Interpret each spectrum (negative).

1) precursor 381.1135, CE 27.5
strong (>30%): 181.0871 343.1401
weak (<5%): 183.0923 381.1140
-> Unknown.

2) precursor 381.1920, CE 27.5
strong (>30%): 337.2024 [C19H29O5-] 381.1922 [C20H29O7- precursor]
weak (<5%): 245.1908 [C17H25O-]
-> Likely formula C20H30O7 ([M-H]-, ion C20H29O7-).

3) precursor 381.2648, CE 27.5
strong (>30%): 181.1235 [C11H17O2-] 199.1341 [C11H19O3-]
medium (5-30%): 179.1083 [C11H15O2-] 363.2548 [C22H35O4-] 381.2643 [C22H37O5- precursor]
-> The ion is C22H37O5-.

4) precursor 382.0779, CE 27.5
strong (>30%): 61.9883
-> Best ion formula, uncertain: C16H16NO10-.

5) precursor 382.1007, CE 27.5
strong (>30%): 134.0473 [C5H4N5- deprotonated adenine] 382.1010 [C14H16N5O8- precursor]
medium (5-30%): 71.0139 [C3H3O2-] 115.0037 [C4H3O4-] 162.0786 [C7H8N5-] 206.0684 [C8H8N5O2-] 266.0899 [C10H12N5O4-]
weak (<5%): 250.0582 [C9H8N5O4-]
-> C14H17N5O8, seen as [M-H]-. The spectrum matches S-N6-succinyladenosine, n1cnc(NC(CC(=O)O)C(=O)O)c2ncn(C3OC(CO)C(O)C3O)c12 (MSI level 2). Class: Purine nucleosides. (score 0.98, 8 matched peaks).

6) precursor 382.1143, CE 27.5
strong (>30%): 158.0611 [C10H8NO-] 382.1149 [C17H20NO9- precursor]
medium (5-30%): 59.0139 [C2H3O2-] 75.0087 [C2H3O3-] 87.0086 [C3H3O3-] 89.0243 [C3H5O3-] 132.0456 [C8H6NO-] 174.0557 [C10H8NO2-] 202.0512 [C11H8NO3-] 220.0614 [C11H10NO4-] 249.0601
weak (<5%): 71.0138 [C3H3O2-] 130.0662 [C9H8N-] 237.0618 [C8H13O8-]
-> Likely formula C17H21NO9 ([M-H]-, ion C17H20NO9-).
Possible structures for C17H21NO9 [M-H]- (probability): 0.09 O=C(O)C(Cc1c[nH]c2ccc(O)cc12)OC1OC(CO)C(O)C(O)C1O (in silico); 0.03 O=C(O)C(CC1C(=O)Nc2ccccc21)OC1OC(CO)C(O)C(O)C1O (in silico); 0.88 other

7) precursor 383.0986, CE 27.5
strong (>30%): 119.0502 [C8H7O-] 145.0295 [C9H5O2-] 163.0401 [C9H7O3-] 383.0981 [C17H19O10- precursor]
medium (5-30%): 75.0086 [C2H3O3-] 221.0455 [C11H9O5-]
-> Likely formula C17H20O10 ([M-H]-, ion C17H19O10-). Class: Cinnamic acids and derivatives.

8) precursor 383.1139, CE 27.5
strong (>30%): 309.0772 [C18H13O5-] 383.1137 [C21H19O7- precursor]
medium (5-30%): 251.0725 [C16H11O3-] 265.0874 [C17H13O3-] 281.0820 [C17H13O4-] 313.1442 324.1004 [C19H16O5-•]
weak (<5%): 280.1096 281.1180 [C18H17O3-] 295.0973 307.0977 310.1219 311.1297 [C19H19O4-] 339.1251
-> The ion is C21H19O7-.

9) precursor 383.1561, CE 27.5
strong (>30%): 59.0138 [C2H3O2-] 71.0138 [C3H3O2-] 101.0244 [C4H5O3-] 103.0401 [C4H7O3-] 113.0244 [C5H5O3-] 251.1136 [C10H19O7-] 383.1556 [C15H27O11- precursor]
medium (5-30%): 57.0345 73.0295 [C3H5O2-] 83.0139 [C4H3O2-] 85.0295 [C4H5O2-] 89.0244 [C3H5O3-] 117.0556 161.0456 [C6H9O5-]
-> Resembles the [M-H]- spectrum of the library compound (CCCOC1OC(CO)C(O)C(O)C1OC1OCC(O)C(O)C1O, m/z 353.1453); the precursor differs by +CH2O. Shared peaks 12, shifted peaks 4. So [M-H]- of C15H28O11.

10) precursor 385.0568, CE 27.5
strong (>30%): 177.0193 [C9H5O4-] 189.0196 217.0144 341.0659 [C18H13O7-] 385.0565 [C19H13O9- precursor]
medium (5-30%): 109.0296 [C6H5O2-] 123.0452 [C7H7O2-] 151.0401 [C8H7O3-] 190.0270 [C10H6O4-•] 191.0349 [C10H7O4-] 216.0064 219.0298 [C11H7O5-] 231.0296 [C12H7O5-] 233.0092
-> Likely formula C19H14O9 ([M-H]-, ion C19H13O9-).
Possible structures for C19H14O9 [M-H]- (probability): 0.11 O=C(O)c1cc(=O)oc2cc(O)c3c(c12)OC(c1ccc(O)c(O)c1)C(O)C3; 0.89 other

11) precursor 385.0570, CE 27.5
strong (>30%): 177.0194 [C9H5O4-] 189.0196 217.0144 341.0677 [C18H13O7-] 385.0564 [C19H13O9- precursor]
medium (5-30%): 109.0296 [C6H5O2-] 123.0452 [C7H7O2-] 151.0397 [C8H7O3-] 190.0275 [C10H6O4-•] 191.0353 [C10H7O4-] 216.0068 219.0302 [C11H7O5-] 231.0294 [C12H7O5-] 233.0090
-> Likely formula C19H14O9 ([M-H]-, ion C19H13O9-).
Possible structures for C19H14O9 [M-H]- (probability): 0.11 O=C(O)c1cc(=O)oc2cc(O)c3c(c12)OC(c1ccc(O)c(O)c1)C(O)C3; 0.89 other

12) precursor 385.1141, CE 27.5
strong (>30%): 149.0244 [C8H5O3-] 164.0480 [C9H8O3-•] 208.0378 [C10H8O5-•] 223.0612 [C11H11O5-]
medium (5-30%): 179.0714 [C10H11O3-] 385.1133 [C17H21O10- precursor]
weak (<5%): 193.0140 [C9H5O5-]
-> Likely formula C17H22O10 ([M-H]-, ion C17H21O10-).
Possible structures for C17H22O10 [M-H]- (probability): 0.49 Sinapic acid O-glucoside, COc1cc(C=CC(=O)O)cc(OC)c1OC1OC(CO)C(O)C(O)C1O; 0.16 Sinapoylhexoside, COc1cc(C=CC(=O)OC2OC(CO)C(O)C(O)C2O)cc(OC)c1O; 0.35 other

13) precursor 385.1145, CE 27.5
strong (>30%): 164.0480 [C9H8O3-•] 208.0377 [C10H8O5-•] 223.0613 [C11H11O5-]
medium (5-30%): 149.0243 [C8H5O3-] 163.0400 [C9H7O3-] 179.0715 [C10H11O3-] 193.0146 [C9H5O5-] 385.1128 [C17H21O10- precursor]
weak (<5%): 59.0138 152.0117
-> Likely formula C17H22O10 ([M-H]-, ion C17H21O10-).
Possible structures for C17H22O10 [M-H]- (probability): 0.49 Sinapic acid O-glucoside, COc1cc(C=CC(=O)O)cc(OC)c1OC1OC(CO)C(O)C(O)C1O; 0.16 Sinapoylhexoside, COc1cc(C=CC(=O)OC2OC(CO)C(O)C(O)C2O)cc(OC)c1O; 0.35 other

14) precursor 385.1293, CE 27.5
strong (>30%): 175.0401 [C10H7O3-] 190.0638 [C11H10O3-•] 385.1300 [C21H21O7- precursor]
medium (5-30%): 59.0137 [C2H3O2-] 189.0551 [C11H9O3-] 204.0796 205.0871 [C12H13O3-] 249.0767 [C13H13O5-]
weak (<5%): 147.0451 167.0349 [C8H7O4-] 173.0612 223.1338 234.0538
-> Likely formula C21H22O7 ([M-H]-, ion C21H21O7-).
Possible structures for C21H22O7 [M-H]- (probability): 0.17 COc1cc(CC2COC(=O)C2=Cc2cc(OC)c(O)c(OC)c2)ccc1O; 0.83 other

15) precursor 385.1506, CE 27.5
strong (>30%): 355.1397 [C17H23O8-] 385.1509 [C18H25O9- precursor]
medium (5-30%): 59.0138 [C2H3O2-] 71.0139 [C3H3O2-] 142.9985 [C5H3O5-] 154.9986 173.0092 [C6H5O6-] 211.1340 [C12H19O3-] 237.1496 [C14H21O3-] 239.1650 [C14H23O3-] 249.1504 [C15H21O3-] 255.1615 267.1236 [C14H19O5-] 267.1587
-> Ion C18H25O9-; neutral C18H26O9, RDBE 6; structure open.

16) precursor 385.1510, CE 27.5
strong (>30%): 59.0139 [C2H3O2-] 71.0138 [C3H3O2-] 85.0295 [C4H5O2-] 101.0244 [C4H5O3-] 152.0843 [C9H12O2-•] 153.0921 [C9H13O2-] 179.1078 [C11H15O2-] 205.1234 [C13H17O2-] 385.1500 [C18H25O9- precursor]
medium (5-30%): 73.0294 [C3H5O2-] 89.0245 [C3H5O3-] 113.0245 [C5H5O3-] 151.0765 [C9H11O2-] 163.0037
-> Likely formula C18H26O9 ([M-H]-, ion C18H25O9-).

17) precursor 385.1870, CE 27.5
strong (>30%): 59.0138 [C2H3O2-] 71.0138 [C3H3O2-] 153.0555 [C8H9O3-] 181.1234 [C11H17O2-]
medium (5-30%): 73.0294 [C3H5O2-] 85.0296 [C4H5O2-] 89.0245 [C3H5O3-] 101.0245 [C4H5O3-] 113.0245 [C5H5O3-] 123.0451 [C7H7O2-] 161.0454 [C6H9O5-] 163.1128 [C11H15O-] 190.0999 205.1232 [C13H17O2-]
-> Likely formula C19H30O8 ([M-H]-, ion C19H29O8-).

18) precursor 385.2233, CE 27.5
strong (>30%): 267.1966 [C16H27O3-] 293.1761 [C17H25O4-] 385.2230 [C20H33O7- precursor]
medium (5-30%): 249.1859 [C16H25O2-] 275.1651 [C17H23O3-] 311.1852
weak (<5%): 367.2122
-> Likely formula C20H34O7 ([M-H]-, ion C20H33O7-).

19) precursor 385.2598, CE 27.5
strong (>30%): 267.1966 [C16H27O3-] 293.1760 385.2603 [C21H37O6- precursor]
medium (5-30%): 249.1861 [C16H25O2-] 275.1663 305.2474 323.2594 [C20H35O3-] 341.2697 [C20H37O4-] 349.2372 367.2502 [C21H35O5-]
weak (<5%): 311.1862 339.2543 [C20H35O4-]
-> Likely formula C21H38O6 ([M-H]-, ion C21H37O6-). Class: Fatty Acyls.

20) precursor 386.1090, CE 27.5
strong (>30%): 72.9931 [C2HO3-] 144.0456 [C9H6NO-] 162.0561 [C9H8NO2-] 188.0354 [C10H6NO3-] 386.1097 [C16H20NO10- precursor]
medium (5-30%): 108.0455 [C6H6NO-] 118.0299 [C7H4NO-] 119.0502 [C8H7O-] 134.0251 [C7H4NO2-] 150.0560 [C8H8NO2-] 163.0405 [C9H7O3-] 164.0335 206.0463 [C10H8NO4-] 224.0567 [C10H10NO5-]
-> Likely formula C16H21NO10 ([M-H]-, ion C16H20NO10-).

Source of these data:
Study organism: Taxus wallichiana var. chinensis
Mass spectrometer: Q Exactive
Study: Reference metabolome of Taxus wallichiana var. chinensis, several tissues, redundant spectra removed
